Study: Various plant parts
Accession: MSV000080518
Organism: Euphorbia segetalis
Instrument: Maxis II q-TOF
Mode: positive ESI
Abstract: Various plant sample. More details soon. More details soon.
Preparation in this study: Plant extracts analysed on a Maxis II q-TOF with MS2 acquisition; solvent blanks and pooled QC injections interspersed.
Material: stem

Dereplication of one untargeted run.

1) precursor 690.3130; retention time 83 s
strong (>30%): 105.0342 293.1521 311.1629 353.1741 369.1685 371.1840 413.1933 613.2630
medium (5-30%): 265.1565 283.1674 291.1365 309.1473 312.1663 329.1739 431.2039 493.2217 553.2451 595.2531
Likely formula C35H44O13 ([M+NH4]+, ion C35H48NO13+).
Annotated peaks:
  105.0342 C7H5O+
  265.1565 C19H21O+
  283.1674 C19H23O2+
  291.1365 C20H19O2+
  293.1521 C20H21O2+
  309.1473 C20H21O3+
  311.1629 C20H23O3+
  329.1739 C20H25O4+
  353.1741 C22H25O4+
  369.1685 C22H25O5+
  371.1840 C22H27O5+
  413.1933 C24H29O6+
  431.2039 C24H31O7+
  553.2451 C31H37O9+
  595.2531 C33H39O10+ (loss of C2H9NO3)
  613.2630 C33H41O11+ (loss of C2H7NO2)

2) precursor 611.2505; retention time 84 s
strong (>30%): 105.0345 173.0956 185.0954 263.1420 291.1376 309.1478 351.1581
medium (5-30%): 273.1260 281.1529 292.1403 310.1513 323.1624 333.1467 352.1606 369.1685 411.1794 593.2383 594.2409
Likely formula C33H38O11 ([M+H]+, ion C33H39O11+).
Annotated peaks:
  105.0345 C7H5O+
  173.0956 C12H13O+
  185.0954 C13H13O+
  263.1420 C19H19O+
  273.1260 C20H17O+
  281.1529 C19H21O2+
  291.1376 C20H19O2+
  309.1478 C20H21O3+
  323.1624 C21H23O3+
  333.1467 C22H21O3+
  351.1581 C22H23O4+
  369.1685 C22H25O5+
  411.1794 C24H27O6+
  593.2383 C33H37O10+ (loss of H2O)

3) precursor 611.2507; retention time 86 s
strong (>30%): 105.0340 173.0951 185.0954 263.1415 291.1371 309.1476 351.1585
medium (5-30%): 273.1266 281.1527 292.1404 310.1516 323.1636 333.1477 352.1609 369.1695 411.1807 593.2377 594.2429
Likely formula C33H38O11 ([M+H]+, ion C33H39O11+).
Annotated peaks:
  105.0340 C7H5O+
  173.0951 C12H13O+
  185.0954 C13H13O+
  263.1415 C19H19O+
  273.1266 C20H17O+
  281.1527 C19H21O2+
  291.1371 C20H19O2+
  309.1476 C20H21O3+
  323.1636 C21H23O3+
  333.1477 C22H21O3+
  351.1585 C22H23O4+
  369.1695 C22H25O5+
  593.2377 C33H37O10+ (loss of H2O)

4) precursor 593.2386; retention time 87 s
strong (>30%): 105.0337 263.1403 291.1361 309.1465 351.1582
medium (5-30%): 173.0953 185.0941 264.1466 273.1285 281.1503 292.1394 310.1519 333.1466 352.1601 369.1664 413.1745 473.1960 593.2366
Ion formula C33H37O10+; adduct and structure open.
Annotated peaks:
  105.0337 C7H5O+
  173.0953 C12H13O+
  185.0941 C13H13O+
  263.1403 C19H19O+
  273.1285 C20H17O+
  281.1503 C19H21O2+
  291.1361 C20H19O2+
  309.1465 C20H21O3+
  333.1466 C22H21O3+
  351.1582 C22H23O4+
  369.1664 C22H25O5+
  413.1745 C27H25O4+
  473.1960 C29H29O6+
  593.2366 C33H37O10+ (precursor)

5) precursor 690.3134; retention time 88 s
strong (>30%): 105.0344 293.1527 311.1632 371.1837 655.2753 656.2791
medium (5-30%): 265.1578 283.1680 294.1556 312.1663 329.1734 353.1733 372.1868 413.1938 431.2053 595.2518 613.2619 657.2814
Likely formula C35H44O13 ([M+NH4]+, ion C35H48NO13+).
Annotated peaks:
  105.0344 C7H5O+
  265.1578 C19H21O+
  283.1680 C19H23O2+
  293.1527 C20H21O2+
  311.1632 C20H23O3+
  329.1734 C20H25O4+
  353.1733 C22H25O4+
  371.1837 C22H27O5+
  413.1938 C24H29O6+
  431.2053 C24H31O7+
  595.2518 C33H39O10+ (loss of C2H9NO3)
  613.2619 C33H41O11+ (loss of C2H7NO2)
  655.2753 C35H43O12+ (loss of H2O + NH3)

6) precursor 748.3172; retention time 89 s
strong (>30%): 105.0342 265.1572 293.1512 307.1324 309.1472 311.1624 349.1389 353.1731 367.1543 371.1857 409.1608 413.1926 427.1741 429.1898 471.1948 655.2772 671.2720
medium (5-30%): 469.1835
Ion formula C37H50NO15+; adduct and structure open.
Annotated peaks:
  105.0342 C7H5O+
  265.1572 C19H21O+
  293.1512 C20H21O2+
  307.1324 C20H19O3+
  309.1472 C20H21O3+
  311.1624 C20H23O3+
  349.1389 C22H21O4+
  353.1731 C22H25O4+
  367.1543 C22H23O5+
  371.1857 C22H27O5+
  413.1926 C24H29O6+
  427.1741 C24H27O7+
  429.1898 C24H29O7+
  469.1835 C26H29O8+
  655.2772 C35H43O12+ (loss of C2H7NO3)
  671.2720 C35H43O13+ (loss of C2H7NO2)

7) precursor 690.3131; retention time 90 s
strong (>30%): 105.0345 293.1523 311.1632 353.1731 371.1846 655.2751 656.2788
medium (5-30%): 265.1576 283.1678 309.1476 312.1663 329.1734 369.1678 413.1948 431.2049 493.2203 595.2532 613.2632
Likely formula C35H44O13 ([M+NH4]+, ion C35H48NO13+).
Annotated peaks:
  105.0345 C7H5O+
  265.1576 C19H21O+
  283.1678 C19H23O2+
  293.1523 C20H21O2+
  309.1476 C20H21O3+
  311.1632 C20H23O3+
  329.1734 C20H25O4+
  353.1731 C22H25O4+
  369.1678 C22H25O5+
  371.1846 C22H27O5+
  413.1948 C24H29O6+
  431.2049 C24H31O7+
  493.2203 C29H33O7+
  595.2532 C33H39O10+ (loss of C2H9NO3)
  613.2632 C33H41O11+ (loss of C2H7NO2)
  655.2751 C35H43O12+ (loss of H2O + NH3)

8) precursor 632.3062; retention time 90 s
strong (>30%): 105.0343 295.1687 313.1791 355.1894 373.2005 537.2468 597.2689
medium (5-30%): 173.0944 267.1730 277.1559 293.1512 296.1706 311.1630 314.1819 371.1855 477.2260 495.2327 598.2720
Ion formula C33H46NO11+; adduct and structure open.
Annotated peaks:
  105.0343 C7H5O+
  173.0944 C12H13O+
  267.1730 C19H23O+
  277.1559 C20H21O+
  293.1512 C20H21O2+
  295.1687 C20H23O2+
  311.1630 C20H23O3+
  313.1791 C20H25O3+
  355.1894 C22H27O4+
  371.1855 C22H27O5+
  373.2005 C22H29O5+
  495.2327 C29H35O7+
  537.2468 C31H37O8+ (loss of C2H9NO3)
  597.2689 C33H41O10+ (loss of H2O + NH3)

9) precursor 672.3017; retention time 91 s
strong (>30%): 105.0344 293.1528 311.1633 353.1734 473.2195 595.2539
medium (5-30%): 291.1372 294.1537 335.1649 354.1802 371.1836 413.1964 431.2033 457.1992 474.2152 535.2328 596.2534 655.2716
Likely formula C35H42O12 ([M+NH4]+, ion C35H46NO12+).
Annotated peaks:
  105.0344 C7H5O+
  291.1372 C20H19O2+
  293.1528 C20H21O2+
  311.1633 C20H23O3+
  335.1649 C22H23O3+
  353.1734 C22H25O4+
  371.1836 C22H27O5+
  431.2033 C24H31O7+
  473.2195 C26H33O8+
  474.2152 C25H32NO8+
  535.2328 C31H35O8+
  595.2539 C33H39O10+ (loss of C2H7NO2)
  596.2534 C32H38NO10+ (loss of C3H8O2)
  655.2716 C35H43O12+ (loss of NH3)

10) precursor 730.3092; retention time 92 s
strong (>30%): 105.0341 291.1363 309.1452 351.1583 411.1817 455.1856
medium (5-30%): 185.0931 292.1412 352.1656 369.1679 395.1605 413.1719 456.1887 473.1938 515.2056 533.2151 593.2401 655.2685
Ion formula C37H48NO14+; adduct and structure open.
Annotated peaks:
  105.0341 C7H5O+
  291.1363 C20H19O2+
  309.1452 C20H21O3+
  351.1583 C22H23O4+
  369.1679 C22H25O5+
  395.1605 C27H23O3+
  413.1719 C27H25O4+
  455.1856 C22H31O10+
  473.1938 C29H29O6+
  515.2056 C24H35O12+
  533.2151 C31H33O8+
  593.2401 C33H37O10+
  655.2685 C35H43O12+ (loss of C2H5NO2)

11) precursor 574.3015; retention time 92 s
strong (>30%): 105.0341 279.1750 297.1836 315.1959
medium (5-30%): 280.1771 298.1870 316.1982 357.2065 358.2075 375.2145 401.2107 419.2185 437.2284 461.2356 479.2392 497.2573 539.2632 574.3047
Likely formula C31H40O9 ([M+NH4]+, ion C31H44NO9+).
Annotated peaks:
  105.0341 C7H5O+
  279.1750 C20H23O+
  297.1836 C20H25O2+
  315.1959 C20H27O3+
  357.2065 C22H29O4+
  375.2145 C22H31O5+
  437.2284 C27H33O5+
  461.2356 C29H33O5+
  479.2392 C29H35O6+ (loss of C2H9NO3)
  497.2573 C29H37O7+ (loss of C2H7NO2)
  539.2632 C31H39O8+ (loss of H2O + NH3)
  574.3047 C31H44NO9+ (precursor)

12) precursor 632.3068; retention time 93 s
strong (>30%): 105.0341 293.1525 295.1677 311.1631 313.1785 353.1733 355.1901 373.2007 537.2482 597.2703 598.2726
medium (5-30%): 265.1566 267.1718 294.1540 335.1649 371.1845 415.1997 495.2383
Ion formula C33H46NO11+; adduct and structure open.
Annotated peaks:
  105.0341 C7H5O+
  265.1566 C19H21O+
  267.1718 C19H23O+
  293.1525 C20H21O2+
  295.1677 C20H23O2+
  311.1631 C20H23O3+
  313.1785 C20H25O3+
  335.1649 C22H23O3+
  353.1733 C22H25O4+
  355.1901 C22H27O4+
  371.1845 C22H27O5+
  373.2007 C22H29O5+
  495.2383 C29H35O7+
  537.2482 C31H37O8+ (loss of C2H9NO3)
  597.2703 C33H41O10+ (loss of H2O + NH3)

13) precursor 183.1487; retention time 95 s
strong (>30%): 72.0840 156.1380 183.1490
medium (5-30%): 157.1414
Likely formula C10H18N2O ([M+H]+, ion C10H19N2O+).
Annotated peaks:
  156.1380 C9H18NO+ (loss of HCN)
  183.1490 C10H19N2O+ (precursor)
Possible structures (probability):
  N-(1-cyano-2-methylpropyl)-3-methylbutanamide, CC(C)CC(=O)NC(C#N)C(C)C as [M+H]+, p=0.08
  Valrocemide, CCCC(CCC)C(=O)NCC(N)=O as [M+H-H2O]+, p=0.04
  N-(1-cyano-2-methylpropyl)-2,2-dimethylpropanamide, CC(C)C(C#N)NC(=O)C(C)(C)C as [M+H]+, p=0.04
  not listed, p=0.84

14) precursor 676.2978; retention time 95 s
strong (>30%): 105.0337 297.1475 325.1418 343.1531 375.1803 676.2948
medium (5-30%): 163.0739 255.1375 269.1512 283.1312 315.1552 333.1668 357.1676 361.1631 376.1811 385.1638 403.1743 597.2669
Likely formula C34H42O13 ([M+NH4]+, ion C34H46NO13+).
Annotated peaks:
  105.0337 C7H5O+
  163.0739 C10H11O2+
  255.1375 C17H19O2+
  269.1512 C18H21O2+
  283.1312 C18H19O3+
  297.1475 C19H21O3+
  315.1552 C19H23O4+
  325.1418 C20H21O4+
  343.1531 C20H23O5+
  357.1676 C21H25O5+
  361.1631 C20H25O6+
  375.1803 C21H27O6+
  385.1638 C22H25O6+
  403.1743 C22H27O7+
  597.2669 C33H41O10+ (loss of CH5NO3)
  676.2948 C34H46NO13+ (precursor)

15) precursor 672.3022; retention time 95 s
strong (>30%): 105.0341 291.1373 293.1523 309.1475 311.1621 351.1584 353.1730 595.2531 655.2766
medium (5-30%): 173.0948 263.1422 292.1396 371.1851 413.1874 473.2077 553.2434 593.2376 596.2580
Likely formula C35H42O12 ([M+NH4]+, ion C35H46NO12+).
Annotated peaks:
  105.0341 C7H5O+
  173.0948 C12H13O+
  263.1422 C19H19O+
  291.1373 C20H19O2+
  293.1523 C20H21O2+
  309.1475 C20H21O3+
  311.1621 C20H23O3+
  351.1584 C22H23O4+
  353.1730 C22H25O4+
  371.1851 C22H27O5+
  553.2434 C31H37O9+
  593.2376 C33H37O10+ (loss of C2H9NO2)
  595.2531 C33H39O10+ (loss of C2H7NO2)
  655.2766 C35H43O12+ (loss of NH3)

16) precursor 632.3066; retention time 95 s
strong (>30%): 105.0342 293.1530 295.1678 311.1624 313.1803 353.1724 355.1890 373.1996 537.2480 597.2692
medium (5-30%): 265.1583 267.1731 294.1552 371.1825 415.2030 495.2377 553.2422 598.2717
Ion formula C33H46NO11+; adduct and structure open.
Annotated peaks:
  105.0342 C7H5O+
  265.1583 C19H21O+
  267.1731 C19H23O+
  293.1530 C20H21O2+
  295.1678 C20H23O2+
  311.1624 C20H23O3+
  313.1803 C20H25O3+
  353.1724 C22H25O4+
  355.1890 C22H27O4+
  371.1825 C22H27O5+
  373.1996 C22H29O5+
  495.2377 C29H35O7+
  537.2480 C31H37O8+ (loss of C2H9NO3)
  553.2422 C31H37O9+ (loss of C2H9NO2)
  597.2692 C33H41O10+ (loss of H2O + NH3)

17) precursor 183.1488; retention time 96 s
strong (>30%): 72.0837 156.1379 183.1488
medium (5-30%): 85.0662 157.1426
Likely formula C10H18N2O ([M+H]+, ion C10H19N2O+).
Annotated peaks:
  85.0662 C5H9O+ (loss of C5H10N2)
  156.1379 C9H18NO+ (loss of HCN)
  183.1488 C10H19N2O+ (precursor)
Possible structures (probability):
  N-(1-cyano-2-methylpropyl)-3-methylbutanamide, CC(C)CC(=O)NC(C#N)C(C)C as [M+H]+, p=0.08
  Valrocemide, CCCC(CCC)C(=O)NCC(N)=O as [M+H-H2O]+, p=0.04
  N-(1-cyano-2-methylpropyl)-2,2-dimethylpropanamide, CC(C)C(C#N)NC(=O)C(C)(C)C as [M+H]+, p=0.04
  not listed, p=0.84

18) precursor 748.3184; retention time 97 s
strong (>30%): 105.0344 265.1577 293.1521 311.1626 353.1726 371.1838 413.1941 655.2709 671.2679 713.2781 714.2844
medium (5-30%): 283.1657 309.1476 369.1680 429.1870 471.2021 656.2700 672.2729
Likely formula C37H46O15 ([M+NH4]+, ion C37H50NO15+).
Annotated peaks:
  105.0344 C7H5O+
  265.1577 C19H21O+
  283.1657 C19H23O2+
  293.1521 C20H21O2+
  309.1476 C20H21O3+
  311.1626 C20H23O3+
  353.1726 C22H25O4+
  369.1680 C22H25O5+
  371.1838 C22H27O5+
  413.1941 C24H29O6+
  429.1870 C24H29O7+
  655.2709 C35H43O12+ (loss of C2H7NO3)
  656.2700 C34H42NO12+ (loss of C3H8O3)
  671.2679 C35H43O13+ (loss of C2H7NO2)
  713.2781 C37H45O14+ (loss of H2O + NH3)

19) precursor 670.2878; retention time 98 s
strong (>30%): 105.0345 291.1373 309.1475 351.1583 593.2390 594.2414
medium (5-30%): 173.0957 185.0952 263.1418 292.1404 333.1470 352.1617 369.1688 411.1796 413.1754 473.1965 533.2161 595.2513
Likely formula C35H40O12 ([M+NH4]+, ion C35H44NO12+).
Annotated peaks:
  105.0345 C7H5O+
  173.0957 C12H13O+
  185.0952 C13H13O+
  263.1418 C19H19O+
  291.1373 C20H19O2+
  309.1475 C20H21O3+
  333.1470 C22H21O3+
  351.1583 C22H23O4+
  369.1688 C22H25O5+
  411.1796 C24H27O6+
  533.2161 C31H33O8+
  593.2390 C33H37O10+ (loss of C2H7NO2)
  595.2513 C33H39O10+ (loss of C2H5NO2)

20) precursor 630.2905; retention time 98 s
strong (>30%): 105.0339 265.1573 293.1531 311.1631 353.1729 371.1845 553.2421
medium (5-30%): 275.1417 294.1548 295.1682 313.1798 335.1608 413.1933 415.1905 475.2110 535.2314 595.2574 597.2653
Likely formula C33H40O11 ([M+NH4]+, ion C33H44NO11+).
Annotated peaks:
  105.0339 C7H5O+
  265.1573 C19H21O+
  275.1417 C20H19O+
  293.1531 C20H21O2+
  295.1682 C20H23O2+
  311.1631 C20H23O3+
  313.1798 C20H25O3+
  335.1608 C22H23O3+
  353.1729 C22H25O4+
  371.1845 C22H27O5+
  413.1933 C24H29O6+
  475.2110 C22H35O11+
  535.2314 C31H35O8+ (loss of C2H9NO3)
  553.2421 C31H37O9+ (loss of C2H7NO2)
  595.2574 C33H39O10+ (loss of H2O + NH3)

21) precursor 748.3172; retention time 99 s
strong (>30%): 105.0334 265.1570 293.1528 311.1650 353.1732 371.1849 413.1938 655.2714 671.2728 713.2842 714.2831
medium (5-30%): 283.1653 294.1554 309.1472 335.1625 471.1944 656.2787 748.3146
Ion formula C37H50NO15+; adduct and structure open.
Annotated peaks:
  105.0334 C7H5O+
  265.1570 C19H21O+
  293.1528 C20H21O2+
  309.1472 C20H21O3+
  311.1650 C20H23O3+
  335.1625 C22H23O3+
  353.1732 C22H25O4+
  371.1849 C22H27O5+
  413.1938 C24H29O6+
  655.2714 C35H43O12+ (loss of C2H7NO3)
  671.2728 C35H43O13+ (loss of C2H7NO2)
  713.2842 C37H45O14+ (loss of H2O + NH3)
  748.3146 C37H50NO15+ (precursor)

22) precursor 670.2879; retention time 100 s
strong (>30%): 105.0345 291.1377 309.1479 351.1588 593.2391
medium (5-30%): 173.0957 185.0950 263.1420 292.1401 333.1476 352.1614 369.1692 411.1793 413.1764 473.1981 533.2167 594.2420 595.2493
Likely formula C35H40O12 ([M+NH4]+, ion C35H44NO12+).
Annotated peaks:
  105.0345 C7H5O+
  173.0957 C12H13O+
  185.0950 C13H13O+
  263.1420 C19H19O+
  291.1377 C20H19O2+
  309.1479 C20H21O3+
  333.1476 C22H21O3+
  351.1588 C22H23O4+
  369.1692 C22H25O5+
  411.1793 C24H27O6+
  533.2167 C31H33O8+
  593.2391 C33H37O10+ (loss of C2H7NO2)
  595.2493 C33H39O10+ (loss of C2H5NO2)

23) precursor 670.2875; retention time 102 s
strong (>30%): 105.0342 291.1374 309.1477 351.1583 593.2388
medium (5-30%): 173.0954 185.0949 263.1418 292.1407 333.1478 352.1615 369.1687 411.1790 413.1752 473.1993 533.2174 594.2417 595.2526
Likely formula C35H40O12 ([M+NH4]+, ion C35H44NO12+).
Annotated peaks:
  105.0342 C7H5O+
  173.0954 C12H13O+
  185.0949 C13H13O+
  263.1418 C19H19O+
  291.1374 C20H19O2+
  309.1477 C20H21O3+
  333.1478 C22H21O3+
  351.1583 C22H23O4+
  369.1687 C22H25O5+
  411.1790 C24H27O6+
  533.2174 C31H33O8+
  593.2388 C33H37O10+ (loss of C2H7NO2)
  595.2526 C33H39O10+ (loss of C2H5NO2)

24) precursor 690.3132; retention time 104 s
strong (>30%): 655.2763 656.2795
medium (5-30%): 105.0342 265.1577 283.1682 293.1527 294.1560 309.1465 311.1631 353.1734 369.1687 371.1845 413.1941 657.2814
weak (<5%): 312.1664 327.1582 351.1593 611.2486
Likely formula C35H44O13 ([M+NH4]+, ion C35H48NO13+).
Annotated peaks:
  105.0342 C7H5O+
  265.1577 C19H21O+
  283.1682 C19H23O2+
  293.1527 C20H21O2+
  309.1465 C20H21O3+
  311.1631 C20H23O3+
  327.1582 C20H23O4+
  351.1593 C22H23O4+
  353.1734 C22H25O4+
  369.1687 C22H25O5+
  371.1845 C22H27O5+
  413.1941 C24H29O6+
  611.2486 C33H39O11+ (loss of C2H9NO2)
  655.2763 C35H43O12+ (loss of H2O + NH3)

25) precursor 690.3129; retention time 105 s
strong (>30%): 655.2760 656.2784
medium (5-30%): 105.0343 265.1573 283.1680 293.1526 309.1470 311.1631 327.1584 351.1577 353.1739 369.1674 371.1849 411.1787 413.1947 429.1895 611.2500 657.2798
Likely formula C35H44O13 ([M+NH4]+, ion C35H48NO13+).
Annotated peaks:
  105.0343 C7H5O+
  265.1573 C19H21O+
  283.1680 C19H23O2+
  293.1526 C20H21O2+
  309.1470 C20H21O3+
  311.1631 C20H23O3+
  327.1584 C20H23O4+
  351.1577 C22H23O4+
  353.1739 C22H25O4+
  371.1849 C22H27O5+
  411.1787 C24H27O6+
  413.1947 C24H29O6+
  429.1895 C24H29O7+
  611.2500 C33H39O11+ (loss of C2H9NO2)
  655.2760 C35H43O12+ (loss of H2O + NH3)

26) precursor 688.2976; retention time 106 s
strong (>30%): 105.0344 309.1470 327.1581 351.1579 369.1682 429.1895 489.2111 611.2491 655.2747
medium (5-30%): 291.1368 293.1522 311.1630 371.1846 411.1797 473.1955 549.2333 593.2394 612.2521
Likely formula C35H42O13 ([M+NH4]+, ion C35H46NO13+).
Annotated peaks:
  105.0344 C7H5O+
  291.1368 C20H19O2+
  293.1522 C20H21O2+
  309.1470 C20H21O3+
  311.1630 C20H23O3+
  327.1581 C20H23O4+
  351.1579 C22H23O4+
  369.1682 C22H25O5+
  371.1846 C22H27O5+
  411.1797 C24H27O6+
  429.1895 C24H29O7+
  473.1955 C22H33O11+
  489.2111 C26H33O9+
  549.2333 C28H37O11+
  593.2394 C33H37O10+ (loss of C2H9NO3)
  611.2491 C33H39O11+ (loss of C2H7NO2)

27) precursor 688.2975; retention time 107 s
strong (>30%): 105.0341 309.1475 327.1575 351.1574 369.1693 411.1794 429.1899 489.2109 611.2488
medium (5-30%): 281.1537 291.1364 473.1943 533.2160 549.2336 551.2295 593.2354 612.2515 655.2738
Likely formula C35H42O13 ([M+NH4]+, ion C35H46NO13+).
Annotated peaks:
  105.0341 C7H5O+
  281.1537 C19H21O2+
  291.1364 C20H19O2+
  309.1475 C20H21O3+
  327.1575 C20H23O4+
  351.1574 C22H23O4+
  369.1693 C22H25O5+
  411.1794 C24H27O6+
  429.1899 C24H29O7+
  489.2109 C26H33O9+
  533.2160 C24H37O13+
  549.2336 C28H37O11+
  551.2295 C31H35O9+
  593.2354 C33H37O10+ (loss of C2H9NO3)
  611.2488 C33H39O11+ (loss of C2H7NO2)

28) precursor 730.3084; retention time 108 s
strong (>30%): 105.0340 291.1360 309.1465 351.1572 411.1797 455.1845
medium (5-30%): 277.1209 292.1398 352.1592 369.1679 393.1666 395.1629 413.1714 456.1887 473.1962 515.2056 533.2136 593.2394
Likely formula C37H44O14 ([M+NH4]+, ion C37H48NO14+).
Annotated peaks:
  105.0340 C7H5O+
  277.1209 C19H17O2+
  291.1360 C20H19O2+
  309.1465 C20H21O3+
  351.1572 C22H23O4+
  369.1679 C22H25O5+
  395.1629 C27H23O3+
  411.1797 C24H27O6+
  413.1714 C27H25O4+
  515.2056 C24H35O12+
  533.2136 C31H33O8+
  593.2394 C33H37O10+

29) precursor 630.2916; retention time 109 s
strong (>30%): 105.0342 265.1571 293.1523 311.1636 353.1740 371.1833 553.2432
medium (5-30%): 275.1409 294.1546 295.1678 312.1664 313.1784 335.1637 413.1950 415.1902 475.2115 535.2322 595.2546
Likely formula C33H40O11 ([M+NH4]+, ion C33H44NO11+).
Annotated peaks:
  105.0342 C7H5O+
  265.1571 C19H21O+
  275.1409 C20H19O+
  293.1523 C20H21O2+
  295.1678 C20H23O2+
  311.1636 C20H23O3+
  313.1784 C20H25O3+
  335.1637 C22H23O3+
  353.1740 C22H25O4+
  371.1833 C22H27O5+
  413.1950 C24H29O6+
  475.2115 C22H35O11+
  535.2322 C31H35O8+ (loss of C2H9NO3)
  553.2432 C31H37O9+ (loss of C2H7NO2)
  595.2546 C33H39O10+ (loss of H2O + NH3)
